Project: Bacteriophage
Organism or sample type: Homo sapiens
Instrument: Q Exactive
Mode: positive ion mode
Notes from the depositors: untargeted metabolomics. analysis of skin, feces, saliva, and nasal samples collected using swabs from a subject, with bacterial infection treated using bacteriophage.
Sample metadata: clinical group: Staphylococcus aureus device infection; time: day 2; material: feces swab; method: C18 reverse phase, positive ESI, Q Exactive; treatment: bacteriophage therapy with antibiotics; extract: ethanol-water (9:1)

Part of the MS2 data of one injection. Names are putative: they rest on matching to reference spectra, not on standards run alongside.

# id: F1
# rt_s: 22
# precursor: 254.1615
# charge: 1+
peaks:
70.0656,"3.6"
98.0603,"2.4"
121.0649,"3.0"
125.0710,"2.7"
167.1182,"8.6" [C9H15N2O+ loss of C2H5N3O]
194.1293,"16.7" [C10H16N3O+ loss of CH4N2O]
195.1130,"100.0" [C10H15N2O2+ loss of CH5N3]
208.0982,"2.9"
236.0923,"3.3"
237.1349,"4.3" [C11H17N4O2+ loss of NH3]
254.1617,"89.2" [C11H20N5O2+ (precursor)]
$$$$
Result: The ion is C11H20N5O2+. Confidence 1.00.

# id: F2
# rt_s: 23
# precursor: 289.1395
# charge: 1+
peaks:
70.0658,"6.9" [C4H8N+]
147.0511,"3.8"
163.0873,"6.1" [C9H11N2O+]
171.0501,"4.8"
173.0131,"7.0"
175.0868,"11.9" [C10H11N2O+]
181.0982,"3.8" [C9H13N2O2+]
187.0460,"4.7"
189.0618,"7.4"
189.1027,"9.1" [C11H13N2O+]
191.0786,"7.2"
193.0973,"9.3" [C10H13N2O2+ loss of C2H8O4]
199.0457,"8.5"
211.1086,"6.3" [C10H15N2O3+ loss of C2H6O3]
217.0568,"6.2"
217.0974,"14.1" [C12H13N2O2+ loss of H8O4]
223.1090,"4.2" [C11H15N2O3+ loss of CH6O3]
229.0576,"4.5" [C9H11NO6+•]
235.1077,"10.7" [C12H15N2O3+ loss of 3 H2O]
253.1180,"9.4" [C12H17N2O4+ loss of 2 H2O]
271.1287,"24.1" [C12H19N2O5+ loss of H2O]
289.1410,"100.0" [C12H21N2O6+ (precursor)]
$$$$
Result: Likely formula C12H20N2O6 ([M+H]+, ion C12H21N2O6+). Class: Diazines. Confidence 0.95.

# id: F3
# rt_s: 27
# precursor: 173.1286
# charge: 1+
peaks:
56.9653,"22.6"
69.0703,"2.2"
72.0448,"5.9" [C3H6NO+]
72.0812,"17.8" [C4H10N+]
86.0966,"10.8" [C5H12N+ loss of C3H5NO2]
105.0036,"2.2"
113.0233,"3.4"
113.1074,"5.2" [C6H13N2+ loss of C2H4O2]
114.0915,"100.0" [C6H12NO+ loss of C2H5NO]
128.1072,"3.1" [C7H14NO+ loss of CH3NO]
129.0224,"6.4"
131.1181,"52.3" [C6H15N2O+ loss of C2H2O]
147.0330,"17.2"
155.0015,"2.4"
156.1386,"5.3"
165.0439,"3.5"
173.1284,"12.5" [C8H17N2O2+ (precursor)]
$$$$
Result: [M+H]+ of C8H16N2O2. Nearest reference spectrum N-(4-acetamidobutyl)acetamide, CC(=O)NCCCCNC(C)=O; the fit is partial, so an isomer is as likely.

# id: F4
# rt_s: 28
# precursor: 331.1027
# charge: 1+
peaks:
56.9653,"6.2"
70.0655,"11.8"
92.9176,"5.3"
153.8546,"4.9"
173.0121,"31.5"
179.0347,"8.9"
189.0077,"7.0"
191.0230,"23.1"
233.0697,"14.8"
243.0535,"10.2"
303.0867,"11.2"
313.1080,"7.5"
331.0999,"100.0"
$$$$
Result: Unknown.

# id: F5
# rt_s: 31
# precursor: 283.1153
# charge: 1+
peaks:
70.0656,"31.4" [C4H8N+]
112.0870,"18.2" [C5H10N3+]
121.0652,"3.8"
142.1630,"2.4"
202.0380,"3.4"
224.0630,"3.9"
225.0746,"4.3" [C9H11N3O4+•]
227.2127,"2.9"
265.0330,"2.5"
265.1043,"5.5" [C10H13N6O3+ loss of H2O]
283.1159,"100.0" [C10H15N6O4+ (precursor)]
$$$$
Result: Formula only (level 4): C10H14N6O4, [M+H]+.

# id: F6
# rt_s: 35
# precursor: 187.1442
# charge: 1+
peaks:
56.9653,"10.3"
57.0341,"4.5" [C3H5O+]
72.0448,"4.4" [C3H6NO+]
72.0811,"28.7" [C4H10N+]
81.0701,"13.9" [C6H9+]
86.0966,"8.5" [C5H12N+]
95.0857,"6.0" [C7H11+ loss of C2H8N2O2]
99.0804,"7.6" [C6H11O+ loss of C3H8N2O]
109.0650,"7.6" [C7H9O+ loss of C2H10N2O]
111.0443,"3.9"
113.1076,"6.8" [C6H13N2+ loss of C3H6O2]
114.0915,"100.0" [C6H12NO+ loss of C3H7NO]
123.0804,"8.2" [C8H11O+ loss of CH8N2O]
127.0757,"8.1" [C7H11O2+ loss of C2H8N2]
127.1230,"3.8"
128.1071,"58.3" [C7H14NO+ loss of C2H5NO]
131.1180,"82.9" [C6H15N2O+ loss of C3H4O]
141.0911,"23.8" [C8H13O2+ loss of CH6N2]
145.1337,"33.5" [C7H17N2O+ loss of C2H2O]
146.0597,"6.1"
169.0864,"4.6"
187.1441,"23.6" [C9H19N2O2+ (precursor)]
$$$$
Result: Likely formula C9H18N2O2 ([M+H]+, ion C9H19N2O2+). Class: Carboxylic acids and derivatives. Confidence 0.95.
Ranked candidates for C9H18N2O2 [M+H]+: 0.23 N-(4-acetamidobutyl)propanamide, CCC(=O)NCCCCNC(C)=O (in silico); 0.77 other

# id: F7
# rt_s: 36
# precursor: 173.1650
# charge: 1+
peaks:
56.9654,"4.2"
57.0704,"5.2" [C4H9+]
72.0812,"43.6" [C4H10N+]
85.0650,"9.3" [C5H9O+ loss of C4H12N2]
114.0916,"14.4" [C6H12NO+ loss of C3H9N]
131.1178,"4.0" [C6H15N2O+ loss of C3H6]
150.0144,"2.5"
156.0121,"3.2"
156.1386,"100.0" [C9H18NO+ loss of NH3]
173.1652,"23.9" [C9H21N2O+ (precursor)]
$$$$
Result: Likely formula C9H20N2O ([M+H]+, ion C9H21N2O+). Class: Carboximidic acids and derivatives. Confidence 0.99.

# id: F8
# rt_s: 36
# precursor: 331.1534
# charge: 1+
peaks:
56.9654,"6.1"
107.0608,"7.0" [C6H7N2+]
125.0909,"6.9"
128.1061,"6.8"
135.0557,"9.7" [C7H7N2O+]
152.0566,"15.5" [C5H6N5O+]
153.0648,"29.1" [C5H7N5O+•]
163.0617,"14.7" [C7H7N4O+]
165.0775,"10.9" [C7H9N4O+]
166.0726,"24.5" [C6H8N5O+]
177.0768,"6.6" [C8H9N4O+]
179.0806,"14.9" [C7H9N5O+•]
180.0881,"9.9" [C7H10N5O+]
194.1040,"100.0" [C8H12N5O+]
215.0598,"9.8"
233.0700,"10.2" [C13H7N5+•]
233.9299,"7.1"
287.1162,"9.3"
287.1630,"14.4" [C14H19N6O+ loss of CO2]
313.1414,"45.9" [C15H17N6O2+ loss of H2O]
$$$$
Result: Likely formula C15H18N6O3 ([M+H]+, ion C15H19N6O3+). Class: Pteridines and derivatives. Confidence 0.94.
Ranked candidates for C15H18N6O3 [M+H]+: 0.45 CN1c2c(nc(N)[nH]c2=O)NCC1CNc1ccc(C(=O)O)cc1; 0.16 Nc1nc2c(c(=O)[nH]1)NC(CCNc1ccc(C(=O)O)cc1)CN2; 0.39 other

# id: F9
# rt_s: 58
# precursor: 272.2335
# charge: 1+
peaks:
70.9382,"2.1"
72.0814,"3.4" [C4H10N+]
100.0760,"3.9" [C5H10NO+]
113.0512,"2.5"
114.0916,"62.8" [C6H12NO+]
124.8973,"2.6"
128.1071,"42.3" [C7H14NO+]
142.1229,"5.9" [C8H16NO+]
255.2066,"3.2" [C14H27N2O2+ loss of NH3]
272.2335,"100.0" [C14H30N3O2+ (precursor)]
$$$$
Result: The ion is C14H30N3O2+. Confidence 0.98.

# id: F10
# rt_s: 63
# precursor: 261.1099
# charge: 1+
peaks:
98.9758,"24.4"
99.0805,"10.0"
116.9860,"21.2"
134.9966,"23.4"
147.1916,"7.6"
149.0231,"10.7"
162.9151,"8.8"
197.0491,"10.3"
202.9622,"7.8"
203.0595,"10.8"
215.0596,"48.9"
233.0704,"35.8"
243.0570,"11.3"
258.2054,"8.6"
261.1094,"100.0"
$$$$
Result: Not annotated.

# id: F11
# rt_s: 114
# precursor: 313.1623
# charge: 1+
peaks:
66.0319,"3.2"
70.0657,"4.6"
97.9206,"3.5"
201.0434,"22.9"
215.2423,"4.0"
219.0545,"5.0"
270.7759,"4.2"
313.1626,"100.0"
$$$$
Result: No annotation.

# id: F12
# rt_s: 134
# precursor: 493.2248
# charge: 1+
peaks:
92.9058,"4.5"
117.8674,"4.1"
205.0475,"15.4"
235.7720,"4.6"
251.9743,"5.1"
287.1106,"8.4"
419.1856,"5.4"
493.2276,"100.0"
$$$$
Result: Not annotated.

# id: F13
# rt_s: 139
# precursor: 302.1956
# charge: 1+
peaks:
60.0812,"12.2" [C3H10N+]
81.0702,"46.3" [C6H9+]
85.0286,"33.2" [C4H5O2+]
95.0856,"3.7" [C7H11+]
99.0805,"81.9" [C6H11O+]
114.0916,"4.9" [C6H12NO+]
123.0443,"3.6" [C7H7O2+]
145.0507,"5.8" [C6H9O4+]
151.0396,"9.3" [C8H7O3+]
220.0791,"3.2"
243.1236,"8.2" [C12H19O5+ loss of C3H9N]
302.1967,"100.0" [C15H28NO5+ (precursor)]
$$$$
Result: CAR 8:1;O, C15H27NO5, [M+H]+; acylcarnitine by its class-specific fragments. Only the carbons, unsaturation and extra oxygens of the chain are known.

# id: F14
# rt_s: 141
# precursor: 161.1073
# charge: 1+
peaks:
55.0184,"1.1"
56.9654,"1.7"
69.0703,"0.7" [C5H9+ loss of C5H4N2]
79.0545,"1.0" [C6H7+ loss of C4H6N2]
81.0702,"1.5" [C6H9+ loss of C4H4N2]
84.9597,"0.9"
91.0546,"2.4" [C7H7+ loss of C3H6N2]
93.0700,"1.5" [C7H9+ loss of C3H4N2]
105.0701,"12.6" [C8H9+ loss of C2H4N2]
117.0698,"0.8" [C9H9+ loss of CH4N2]
119.0857,"11.9" [C9H11+ loss of CH2N2]
120.0809,"0.9" [C8H10N+ loss of C2H3N]
131.0858,"0.9"
133.0649,"2.9"
133.1014,"7.9"
137.9874,"0.8"
138.0341,"0.6"
143.0861,"2.2"
146.0728,"1.4"
150.0620,"1.8"
159.0667,"0.5"
161.1077,"100.0" [C10H13N2+ (precursor)]
$$$$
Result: The ion is C10H13N2+. Confidence 0.98.

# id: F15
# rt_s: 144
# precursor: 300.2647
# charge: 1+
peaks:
57.0704,"2.3"
58.0656,"3.3" [C3H8N+]
72.0811,"2.5"
81.0700,"3.0" [C6H9+]
84.0810,"1.9"
85.0649,"2.4"
99.0440,"2.5"
100.0757,"2.5"
123.1168,"5.5" [C9H15+]
128.1071,"61.5" [C7H14NO+]
142.1228,"66.8" [C8H16NO+]
143.0943,"6.8"
156.1384,"6.1" [C9H18NO+]
171.1258,"1.7"
193.1386,"4.2"
202.1075,"3.9"
216.1231,"2.9"
250.1549,"3.5"
260.1150,"1.9"
282.1390,"2.2"
283.2385,"2.7" [C16H31N2O2+ loss of NH3]
300.2650,"100.0" [C16H34N3O2+ (precursor)]
$$$$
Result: Best formula C16H33N3O2 as [M+H]+; not identified further.

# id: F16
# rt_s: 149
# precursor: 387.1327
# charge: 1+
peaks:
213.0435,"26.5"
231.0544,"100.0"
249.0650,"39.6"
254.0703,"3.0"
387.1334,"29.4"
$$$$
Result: Not annotated.

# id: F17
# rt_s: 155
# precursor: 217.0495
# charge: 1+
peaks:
157.1014,"2.4"
159.0917,"3.7"
189.0548,"100.0" [C11H9O3+ loss of CO]
199.1115,"2.3"
217.0500,"88.9" [C12H9O4+ (precursor)]
$$$$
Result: The ion is C12H9O4+. Confidence 0.99.

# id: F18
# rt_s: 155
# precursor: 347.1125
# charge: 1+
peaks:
119.0856,"4.9" [C9H11+]
123.0442,"32.6" [C7H7O2+]
139.0390,"16.5" [C7H7O3+]
147.0439,"6.4" [C9H7O2+]
148.0735,"11.4"
151.0392,"50.2" [C8H7O3+]
158.1971,"5.0"
165.0546,"11.7" [C9H9O3+]
173.0593,"6.6" [C11H9O2+]
177.0547,"19.5" [C10H9O3+]
191.0702,"15.2" [C11H11O3+]
195.0657,"10.4" [C10H11O4+]
204.0634,"100.0"
205.0454,"5.3"
207.0662,"8.5" [C11H11O4+]
235.7510,"4.9"
240.7323,"5.2"
284.1568,"6.6"
303.0864,"12.7" [C16H15O6+ loss of C2H4O]
311.0908,"5.3" [C18H15O5+ loss of 2 H2O]
329.1022,"13.3" [C18H17O6+ loss of H2O]
347.1131,"14.6" [C18H19O7+ (precursor)]
$$$$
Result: Best ion formula, uncertain: C18H19O7+. Confidence 0.87.

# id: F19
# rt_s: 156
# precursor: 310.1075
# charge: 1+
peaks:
81.0701,"1.4"
102.0915,"2.1"
154.0977,"1.9"
181.0500,"2.0"
202.1080,"1.6"
252.1283,"2.1"
295.0843,"64.9" [C17H13NO4+•]
310.1076,"100.0" [C18H16NO4+ (precursor)]
$$$$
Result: Best ion formula, uncertain: C18H16NO4+. Confidence 0.86.

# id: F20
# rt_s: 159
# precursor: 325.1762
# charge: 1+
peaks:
55.0548,"10.7" [C4H7+]
83.0858,"25.0" [C6H11+]
126.0914,"100.0" [C7H12NO+]
136.0758,"5.2" [C8H10NO+]
137.0597,"4.1" [C8H9O2+]
164.0706,"4.9" [C9H10NO2+]
165.0548,"7.8" [C9H9O3+]
181.0500,"3.0"
182.0814,"11.1" [C9H12NO3+]
183.0652,"4.5" [C9H11O4+]
200.0918,"5.7" [C9H14NO4+]
307.1523,"2.8"
308.1490,"2.1"
$$$$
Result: Best ion formula, uncertain: C16H25N2O5+. Confidence 0.58.
